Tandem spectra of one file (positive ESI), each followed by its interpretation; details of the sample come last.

{"Id": "S1", "Z": "1+", "Pepmass": 215.1392, "peakList": [[215.1389,0.118,"C10H19N2O3+ (precursor)"],[197.1282,1.000,"C10H17N2O2+"],[179.1177,0.172,"C10H15N2O+"]]}
Call: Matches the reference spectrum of Dethiobiotin. Formula C10H18N2O3, ion [M+H]+, structure CC1NC(=O)NC1CCCCCC(=O)O.

{"Id": "S2", "Z": "1+", "Pepmass": 197.1284, "peakList": [[197.1283,1.000,"C10H17N2O2+ (precursor)"],[179.1178,0.239,"C10H15N2O+"],[154.1224,0.024,"C9H16NO+"],[151.1230,0.012,"C9H15N2+"],[137.0960,0.016,"C9H13O+"],[136.1120,0.043,"C9H14N+"],[119.0855,0.010,"C9H11+"],[111.0553,0.016,"C5H7N2O+"],[109.1011,0.031,"C8H13+"],[99.0552,0.020,"C4H7N2O+"],[95.0854,0.025,"C7H11+"],[93.0698,0.012,"C7H9+"]]}
Call: Composition C10H17N2O2+; not identified further.

{"Id": "S3", "Z": "1+", "Pepmass": 520.3336, "peakList": [[503.3060,0.124,"C22H47O12+"],[177.1120,0.206,"C8H17O4+ (piece *CCOCCOCCOCCO)"],[133.0858,0.697,"C6H13O3+ (piece *CCOCCOCCO)"],[89.0597,1.000,"C4H9O2+ (piece *CCOCCO)"],[87.0441,0.091,"C4H7O2+"]]}
Call: C22H46O12, seen as [M+NH4]+. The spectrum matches undecaethylene glycol, OCCOCCOCCOCCOCCOCCOCCOCCOCCOCCOCCO (MSI level 2).

{"Id": "S4", "Z": "1+", "Pepmass": 430.2665, "peakList": [[299.1714,0.061,"C13H23N4O4+"],[242.1498,0.073,"C11H20N3O3+"],[189.1233,0.107,"C8H17N2O3+"],[171.1129,0.060,"C8H15N2O2+"],[143.1179,0.127,"C7H15N2O+"],[132.1020,0.041,"C6H14NO2+"],[86.0965,1.000,"C5H12N+"]]}
Call: Ion C19H36N5O6+, likely [M+H]+ of C19H35N5O6; structure open.

{"Id": "S5", "Z": "1+", "Pepmass": 552.1462, "peakList": [[329.0978,0.048,"C13H17N2O8+"],[311.0873,0.234,"C13H15N2O7+"],[293.0768,0.064,"C13H13N2O6+"],[242.0659,0.073,"C10H12NO6+"],[224.0554,1.000,"C10H10NO5+"],[206.0448,0.281,"C10H8NO4+"],[196.0604,0.188,"C9H10NO4+"],[195.0876,0.061],[194.0448,0.042,"C9H8NO4+"],[178.0495,0.148,"C9H8NO3+"],[157.0608,0.109,"C6H9N2O3+"],[150.0549,0.048,"C8H8NO2+"],[137.0233,0.438,"C7H5O3+"],[106.0499,0.045,"C3H8NO3+"]]}
Call: Ion C23H26N3O13+, likely [M+H]+ of C23H25N3O13; structure open.
Structure candidates for C23H25N3O13 [M+H]+, most likely first: NC(CO)C(=O)OCC(NC(=O)c1cccc(O)c1O)C(=O)OCC(NC(=O)c1cccc(O)c1O)C(=O)O: 0.23; O=C(NC(COC(=O)C(CO)NC(=O)c1cccc(O)c1O)C(=O)NC(CO)C(=O)O)c1cccc(O)c1O (in silico): 0.03; other: 0.74

{"Id": "S6", "Z": "1+", "Pepmass": 217.1071, "peakList": [[217.1070,0.804,"C10H17O5+ (precursor)"],[199.0962,0.116,"C10H15O4+"],[173.0807,0.946,"C8H13O4+"],[155.0701,1.000,"C8H11O3+"],[129.0545,0.134,"C6H9O3+"],[127.0752,0.048,"C7H11O2+"],[111.0440,0.696,"C6H7O2+"],[101.0596,0.137,"C5H9O2+"],[89.0597,0.116,"C4H9O2+"],[83.0492,0.146,"C5H7O+"]]}
Call: Composition C10H17O5+; not identified further.

{"Id": "S7", "Z": "1+", "Pepmass": 234.1337, "peakList": [[217.1069,1.000,"C10H17O5+"],[199.0962,0.070,"C10H15O4+"],[173.0807,0.455,"C8H13O4+"],[155.0701,0.303,"C8H11O3+"],[129.0544,0.058,"C6H9O3+"],[111.0439,0.203,"C6H7O2+"]]}
Call: Composition C10H20NO5+; not identified further.

{"Id": "S8", "Z": "1+", "Pepmass": 317.1530, "peakList": [[317.1528,1.000,"C14H25N2O4S+ (precursor)"],[275.1421,0.030,"C12H23N2O3S+"],[201.0688,0.062,"C8H13N2O2S+"],[198.1123,0.093,"C10H16NO3+"],[175.0534,0.121,"C6H11N2O2S+"],[174.0583,0.035,"C7H12NO2S+"],[159.0586,0.229,"C6H11N2OS+"],[156.1019,0.100,"C8H14NO2+"],[138.0912,0.065,"C8H12NO+"],[132.0477,0.046,"C5H10NOS+"],[114.0372,0.026,"C5H8NS+"],[103.0212,0.056,"C4H7OS+"],[99.0553,0.093,"C4H7N2O+"],[88.0216,0.048,"C3H6NS+"]]}
Call: Tentative composition C14H25N2O4S+.

{"Id": "S9", "Z": "1+", "Pepmass": 564.3595, "peakList": [[547.3319,0.088,"C24H51O13+"],[177.1120,0.204,"C8H17O4+ (piece *CCOCCOCCOCCO)"],[133.0858,0.692,"C6H13O3+ (piece *CCOCCOCCO)"],[89.0597,1.000,"C4H9O2+ (piece *CCOCCO)"],[87.0441,0.108,"C4H7O2+"]]}
Call: Level 2: dodecaethylene glycol | C24H50O13 | [M+NH4]+ | OCCOCCOCCOCCOCCOCCOCCOCCOCCOCCOCCOCCO.

{"Id": "S10", "Z": "1+", "Pepmass": 429.1459, "peakList": [[359.1039,0.056,"C11H24N2O7PS+"],[331.1685,1.000,"C15H27N2O4S+"],[261.1267,0.294,"C11H21N2O3S+"],[243.1159,0.049,"C11H19N2O2S+"],[231.1702,0.088,"C11H23N2O3+"],[199.1440,0.100,"C10H19N2O2+"],[184.0967,0.112,"C9H14NO3+"],[175.0536,0.052],[171.1492,0.112,"C9H19N2O+"],[159.0586,0.224,"C6H11N2OS+"],[142.0863,0.094,"C7H12NO2+"],[99.0552,0.076,"C4H7N2O+"],[88.0216,0.047,"C3H6NS+"],[86.0965,0.141,"C5H12N+"]]}
Call: Ion C15H30N2O8PS+, likely [M+H]+ of C15H29N2O8PS; structure open.
Structure candidates for C15H29N2O8PS [M+H]+, most likely first: butanoyl-4'-phosphopantetheine, CCCC(=O)SCCNC(=O)CCNC(=O)C(O)C(C)(C)COP(=O)(O)O: 0.48; other: 0.52

{"Id": "S11", "Z": "1+", "Pepmass": 483.2252, "peakList": [[483.2263,0.053,"C25H31N4O6+ (precursor)"],[329.1495,0.102,"C18H21N2O4+"],[318.1447,0.218,"C16H20N3O4+"],[290.1499,0.102,"C15H20N3O3+"],[233.1287,0.062,"C13H17N2O2+"],[155.0815,0.927,"C7H11N2O2+"],[136.0757,0.545,"C8H10NO+"],[127.0866,1.000,"C6H11N2O+"],[86.0965,0.045,"C5H12N+"]]}
Call: Ion C25H31N4O6+, likely [M+H]+ of C25H30N4O6; structure open. Class: Polypeptides.
Structure candidates for C25H30N4O6 [M+H]+, most likely first: NCC(=O)N1CCCC1C(=O)NC(Cc1ccc(O)cc1)C(=O)NC(Cc1ccccc1)C(=O)O (in silico): 0.18; other: 0.82

{"Id": "S12", "Z": "1+", "Pepmass": 251.1854, "peakList": [[251.1853,0.192,"C12H27O5+ (precursor)"],[175.1329,0.146,"C9H19O3+"],[117.0909,1.000,"C6H13O2+"],[115.0753,0.053,"C6H11O2+"],[99.0805,0.060,"C6H11O+"]]}
Call: Ion C12H27O5+, likely [M+H]+ of C12H26O5; structure open.
Structure candidates for C12H26O5 [M+H]+, most likely first: CC(O)COCC(C)OC(C)COCC(C)O: 0.29; Tetrapropylene glycol, CC(O)COC(C)COC(C)COC(C)CO: 0.18; CC(O)COC(C)COCC(C)OCC(C)O: 0.17; 1-[2-[2-(2-hydroxypropoxy)propoxy]propoxy]propan-2-ol, CC(O)COCC(C)OCC(C)OCC(C)O: 0.09; 3-[3-[3-(3-hydroxypropoxy)propoxy]propoxy]propan-1-ol, OCCCOCCCOCCCOCCCO: 0.09; other: 0.18
